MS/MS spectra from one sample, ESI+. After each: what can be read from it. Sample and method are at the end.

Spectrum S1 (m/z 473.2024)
DOMINANT, over 50% | 225.149 [C13H21O3+], 207.138 [C13H19O2+]
MAJOR, 20 to 50% | 123.117 [C9H15+], 85.027 [C4H5O2+], 189.128 [C13H17O+]
MINOR, 5 to 20% | 145.048 [C6H9O4+], 127.039 [C6H7O3+], 231.051 [C9H11O7+], 226.148, 149.093, 167.108, 147.116 [C11H15+], 97.030, 124.120, 315.141 [C15H23O7+], 109.029 [C6H5O2+], 179.143 [C12H19O+], 159.024
Interpretation: Likely formula C22H32O11 ([M+H]+, ion C22H33O11+). (p = 0.93). Observed at 131 s.

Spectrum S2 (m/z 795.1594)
DOMINANT, over 50% | 409.075
MAJOR, 20 to 50% | 177.055 [C10H9O3+], 410.078
MINOR, 5 to 20% | 233.028, 199.037, 406.160, 408.178, 178.056, 215.018 [C8H7O7+], 162.021, 162.052, 262.111, 279.129, 410.114, 411.078
TRACE, up to 5% | 259.115, 159.082, 409.282
Interpretation: Composition C32H36NaO22+; not identified further. (p = 0.97). Observed at 102 s.

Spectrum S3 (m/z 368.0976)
DOMINANT, over 50% | 206.044 [C10H8NO4+]
MINOR, 5 to 20% | 368.095 [precursor], 178.051 [C9H8NO3+], 127.039 [C6H7O3+]
TRACE, up to 5% | 145.051, 208.051, 207.046, 366.168, 147.047
Interpretation: Likely formula C16H17NO9 ([M+H]+, ion C16H18NO9+). (p = 0.96). Observed at 74 s.
Chance of each structure for C16H17NO9 [M+H]+: Xanthurenate-8-O-glucoside, O=C(O)c1cc(O)c2cccc(OC3OC(CO)C(O)C(O)C3O)c2n1 (14%); something else (86%)

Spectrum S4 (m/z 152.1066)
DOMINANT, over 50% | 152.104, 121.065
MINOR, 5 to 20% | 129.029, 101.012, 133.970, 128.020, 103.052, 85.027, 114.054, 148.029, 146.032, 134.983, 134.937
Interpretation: No confident match or formula. Observed at 35 s.

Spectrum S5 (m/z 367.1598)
DOMINANT, over 50% | 245.101 [C11H17O6+], 145.047
MAJOR, 20 to 50% | 101.060 [C5H9O2+], 83.049 [C5H7O+], 263.112 [C11H19O7+], 325.058, 119.070 [C5H11O3+]
MINOR, 5 to 20% | 127.038 [C6H7O3+], 97.031, 109.028 [C6H5O2+], 227.089, 246.110, 177.056, 205.072 [C8H13O6+], 365.133, 85.027 [C4H5O2+], 285.050, 110.031
Interpretation: Likely formula C15H26O10 ([M+H]+, ion C15H27O10+). (p = 0.93). Observed at 104 s.

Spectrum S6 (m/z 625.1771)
DOMINANT, over 50% | 317.067 [C16H13O7+]
MAJOR, 20 to 50% | 622.030, 318.069
MINOR, 5 to 20% | 479.117 [C22H23O12+], 129.058, 302.040, 147.066 [C6H11O4+], 317.023, 271.060 [C15H11O5+], 480.131, 481.124
TRACE, up to 5% | 623.029, 285.042, 476.000, 625.178 [precursor], 137.134, 621.894, 121.068
Interpretation: Composition C28H33O16+; not identified further. Likely class: Flavonoids. (p = 1.00). Observed at 162 s.

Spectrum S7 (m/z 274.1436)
DOMINANT, over 50% | 274.144 [precursor]
MAJOR, 20 to 50% | 256.133 [C16H18NO2+ (loss of H2O)], 202.087 [C12H12NO2+ (loss of C4H8O)], 172.076 [C11H10NO+]
MINOR, 5 to 20% | 226.087 [C14H12NO2+ (loss of C2H8O)], 144.079, 224.106 [C15H14NO+ (loss of CH6O2)]
TRACE, up to 5% | 252.961, 216.104, 203.089, 234.951, 176.067, 257.136, 229.081, 216.938, 225.113, 238.125, 181.089
Interpretation: Likely formula C16H19NO3 ([M+H]+, ion C16H20NO3+). (p = 0.90). Observed at 116 s.
Chance of each structure: COc1c(CC2OC2(C)C)c(=O)n(C)c2ccccc12 as [M+H]+ (14%); Edulinine, COc1c(CC(O)C(C)(C)O)c(=O)n(C)c2ccccc12 as [M+H-H2O]+ (11%); Orijanone, COc1c(CC(=O)C(C)C)c(=O)n(C)c2ccccc12 as [M+H]+ (11%); COc1c2c(nc3c(C)cccc13)OC(C(C)(C)O)C2 as [M+H]+ (in silico) (6%); something else (58%)

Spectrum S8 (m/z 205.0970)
DOMINANT, over 50% | 188.070 [C11H10NO2+ (loss of NH3)]
MAJOR, 20 to 50% | 205.097 [precursor], 146.061 [C9H8NO+ (loss of C2H5NO)]
MINOR, 5 to 20% | 189.071, 118.066 [C8H8N+ (loss of C3H5NO2)], 144.081 [C10H10N+ (loss of CH3NO2)], 159.092 [C10H11N2+ (loss of CH2O2)]
TRACE, up to 5% | 147.064, 132.082 [C9H10N+ (loss of C2H3NO2)], 142.065, 170.064, 105.031
Interpretation: Putatively Tryptophan (C11H12N2O2, [M+H]+): C(c1c[nH]c2ccccc12)C(N)C(=O)O Ambiguous: O=C(O)CNCc1c[nH]c2ccccc12 fits too. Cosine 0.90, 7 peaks. Observed at 78 s.

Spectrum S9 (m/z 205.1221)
DOMINANT, over 50% | 205.122 [precursor], 159.117 [C12H15+ (loss of CH2O2)]
MINOR, 5 to 20% | 187.108, 105.068 [C8H9+], 131.084, 145.068, 172.088, 161.128, 175.039, 117.072, 163.074 [C10H11O2+ (loss of C3H6)], 119.084, 177.127 [C12H17O+ (loss of CO)], 149.129, 187.067, 145.099, 111.046, 193.066
Interpretation: Composition C13H17O2+; not identified further. (p = 1.00). Observed at 112 s.
Chance of each structure for C13H16O2 [M+H]+: 4,5a,6,9,9a,9b-hexahydro-1H-dibenzofuran-4a-carbaldehyde, O=CC12CC=CCC1C1CC=CCC1O2 (10%); CC1=CC2(O)C(C=C3C(C)CCC32)C1=O (3%); something else (87%)

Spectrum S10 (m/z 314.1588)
DOMINANT, over 50% | 314.159 [precursor], 121.065 [C8H9O+]
MINOR, 5 to 20% | 144.102 [C7H14NO2+], 149.060 [C9H9O2+], 152.107 [C9H14NO+], 145.104, 117.054 [C5H9O3+], 135.065 [C5H11O4+], 99.042 [C5H7O2+], 119.069 [C5H11O3+], 101.059 [C5H9O2+]
TRACE, up to 5% | 137.081 [C5H13O4+], 91.052, 122.070, 146.109, 233.109, 150.071, 195.055
Interpretation: Likely formula C15H23NO6 ([M+H]+, ion C15H24NO6+). (p = 0.91). Observed at 19 s.
Chance of each structure for C15H23NO6 [M+H]+: CNCCc1ccc(OC2OC(CO)C(O)C(O)C2O)cc1 (in silico) (19%); something else (81%)

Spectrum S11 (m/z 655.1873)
DOMINANT, over 50% | 347.076 [C17H15O8+]
MAJOR, 20 to 50% | 348.080
MINOR, 5 to 20% | 509.127 [C23H25O13+], 332.053, 510.137
TRACE, up to 5% | 334.059, 333.060, 337.111, 346.854, 81.034, 655.183 [precursor]
Interpretation: Composition C29H35O17+; not identified further. (p = 1.00). Observed at 164 s.

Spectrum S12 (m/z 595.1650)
DOMINANT, over 50% | 287.055 [C15H11O6+]
MAJOR, 20 to 50% | 449.108 [C21H21O11+], 595.168 [precursor], 343.084
MINOR, 5 to 20% | 463.117, 313.070 [C17H13O6+], 367.078 [C20H15O7+], 288.057, 397.091 [C21H17O8+], 427.104, 445.107, 328.056
TRACE, up to 5% | 344.084, 353.098 [C20H17O6+], 314.078, 409.089, 464.123, 379.076
Interpretation: Composition C27H31O15+; not identified further. (p = 1.00). Observed at 145 s.

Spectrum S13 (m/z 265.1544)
DOMINANT, over 50% | 177.055 [C10H9O3+ feruloyl acylium], 265.154 [precursor]
MAJOR, 20 to 50% | 145.028 [C9H5O2+]
MINOR, 5 to 20% | 149.062, 178.058
TRACE, up to 5% | 89.107 [C4H13N2+], 146.034, 248.124, 144.985, 177.015, 259.055, 117.032
Interpretation: Neutral formula C14H20N2O3 ([M+H]+); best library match Feruloylputrescine, SMILES C(=CC(=O)NCCCCN)c1ccc(O)c(OC)c1. A positional isomer or stereoisomer could give the same spectrum. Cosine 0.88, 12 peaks. Observed at 93 s.

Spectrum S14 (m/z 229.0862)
DOMINANT, over 50% | 229.086 [precursor]
MINOR, 5 to 20% | 175.038 [C10H7O3+ (loss of C4H6)], 187.040 [C11H7O3+ (loss of C3H6)]
TRACE, up to 5% | 213.055 [C13H9O3+ (loss of CH4)], 214.060, 159.045 [C10H7O2+ (loss of C4H6O)], 186.955, 173.065, 201.093, 201.050, 169.066 [C12H9O+ (loss of C2H4O2)], 202.095, 215.071 [C13H11O3+ (loss of CH2)], 171.047, 185.065, 226.778, 155.086 [C12H11+ (loss of C2H2O3)], 147.042
Interpretation: Composition C14H13O3+; not identified further. Likely class: Coumarins and derivatives. (p = 0.99). Observed at 55 s.

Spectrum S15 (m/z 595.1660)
DOMINANT, over 50% | 595.164 [precursor], 577.156 [C27H29O14+ (loss of H2O)]
MAJOR, 20 to 50% | 337.072 [C19H13O6+], 457.111 [C23H21O10+], 379.079, 325.070 [C18H13O6+], 355.081 [C19H15O7+], 345.131, 439.104 [C16H23O14+], 475.124 [C23H23O11+], 578.160
MINOR, 5 to 20% | 391.082, 295.060 [C17H11O5+], 349.070, 421.092, 409.092, 559.141 [C27H27O13+ (loss of 2 H2O)], 307.059 [C18H11O5+]
Interpretation: Vicenin 2, C27H30O15, [M+H]+, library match (level 2). SMILES O=c1cc(-c2ccc(O)cc2)oc2c(C3OC(CO)C(O)C(O)C3O)c(O)c(C3OC(CO)C(O)C(O)C3O)c(O)c12 Ambiguous: 5,7-dihydroxy-3-(4-hydroxyphenyl)-6,8-bis[3,4,5-trihydroxy-6-(hydroxymethyl)oxan-2-yl]chromen-4-one (O=c1c(-c2ccc(O)cc2)coc2c(C3OC(CO)C(O)C(O)C3O)c(O)c(C3OC(CO)C(O)C(O)C3O)c(O)c12) fits too. Observed at 113 s.

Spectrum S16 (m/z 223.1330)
DOMINANT, over 50% | 149.060 [C9H9O2+ (loss of C4H10O)], 167.070 [C9H11O3+ (loss of C4H8)], 205.122 [C13H17O2+ (loss of H2O)], 223.133 [precursor]
MAJOR, 20 to 50% | 113.025, 159.116 [C12H15+ (loss of CH2O2 + H2O)], 81.068 [C6H9+], 93.071 [C7H9+], 109.101 [C8H13+], 168.073
MINOR, 5 to 20% | 151.075 [C9H11O2+ (loss of C4H8O)], 121.067, 95.048 [C6H7O+], 187.111 [C13H15O+ (loss of 2 H2O)], 95.014 [C5H3O2+], 119.089, 121.104, 165.085
Interpretation: Composition C13H19O3+; not identified further. (p = 1.00). Observed at 111 s.

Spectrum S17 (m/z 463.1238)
DOMINANT, over 50% | 463.124 [precursor]
MAJOR, 20 to 50% | 343.080 [C18H15O7+]
MINOR, 5 to 20% | 313.070 [C17H13O6+], 427.099 [C22H19O9+ (loss of 2 H2O)], 445.114 [C22H21O10+ (loss of H2O)], 314.080, 328.056
TRACE, up to 5% | 373.092 [C19H17O8+ (loss of C3H6O3)], 344.078, 327.087 [C18H15O6+], 367.079 [C20H15O7+ (loss of C2H8O4)], 355.082 [C19H15O7+], 285.147 [C18H21O3+], 300.061, 315.082, 301.064, 397.090 [C21H17O8+ (loss of CH6O3)], 409.092 [C22H17O8+ (loss of 3 H2O)]
Interpretation: Composition C22H23O11+; not identified further. Likely class: Flavonoids. (p = 1.00). Observed at 151 s.

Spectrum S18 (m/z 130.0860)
DOMINANT, over 50% | 130.086 [precursor]
MINOR, 5 to 20% | 84.080 [C5H10N+ (loss of CH2O2)]
TRACE, up to 5% | 86.096 [C5H12N+ (loss of CO2)], 111.008, 114.078, 106.923, 87.007
Interpretation: Composition C6H12NO2+; not identified further. (p = 0.92). Observed at 18 s.

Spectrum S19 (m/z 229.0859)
DOMINANT, over 50% | 229.086 [precursor]
MINOR, 5 to 20% | 175.040 [C10H7O3+ (loss of C4H6)]
TRACE, up to 5% | 186.068, 187.040 [C11H7O3+ (loss of C3H6)], 213.052 [C13H9O3+ (loss of CH4)], 159.041, 159.971, 176.982, 147.043 [C9H7O2+ (loss of C5H6O)], 201.054 [C12H9O3+ (loss of C2H4)], 214.062, 170.071, 213.004, 201.093, 155.087 [C12H11+ (loss of C2H2O3)], 211.075 [C14H11O2+ (loss of H2O)], 187.077 [C12H11O2+ (loss of C2H2O)], 168.059
Interpretation: Composition C14H13O3+; not identified further. (p = 1.00). Observed at 23 s.
Chance of each structure for C14H12O3 [M+H]+: angenomalin, C=C(C)C1Cc2c(ccc3ccc(=O)oc23)O1 (6%); 2-prop-1-en-2-yl-2,3-dihydrofuro[2,3-g]chromen-6-one, C=C(C)C1Cc2cc3oc(=O)ccc3cc2O1 (5%); something else (89%)

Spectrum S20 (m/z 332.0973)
DOMINANT, over 50% | 105.033 [C7H5O+]
MAJOR, 20 to 50% | 149.061
MINOR, 5 to 20% | 297.061 [C13H13O8+ (loss of H2O + NH3)], 123.044 [C7H7O2+], 267.010, 193.032 [C6H9O7+], 315.065, 147.028 [C5H7O5+], 106.035, 279.052, 237.028
TRACE, up to 5% | 241.044, 162.055 [C9H8NO2+], 204.028 [C10H6NO4+], 129.019 [C5H5O4+], 257.047, 301.040, 120.071
Interpretation: Likely formula C13H14O9 ([M+NH4]+, ion C13H18NO9+). (p = 0.93). Observed at 97 s.
Chance of each structure for C13H14O9 [M+NH4]+: 2-benzoyloxy-3,4,5-trihydroxyhexanedioic acid, O=C(OC(C(=O)O)C(O)C(O)C(O)C(=O)O)c1ccccc1 (50%); O=C(OC(C(O)C(=O)O)C(O)C(O)C(=O)O)c1ccccc1 (in silico) (4%); something else (46%)

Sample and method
Organism: Citrus sinensis
MS platform: maXis 4G
Preparation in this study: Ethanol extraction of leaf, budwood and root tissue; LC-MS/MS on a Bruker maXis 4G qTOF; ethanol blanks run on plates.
Sample: setting: orchard grove; extract: ethanol; material: Leaf; disease rating: 0.5; strain: Parson Brown scion; genotype: rootstock Sour Orange
Project: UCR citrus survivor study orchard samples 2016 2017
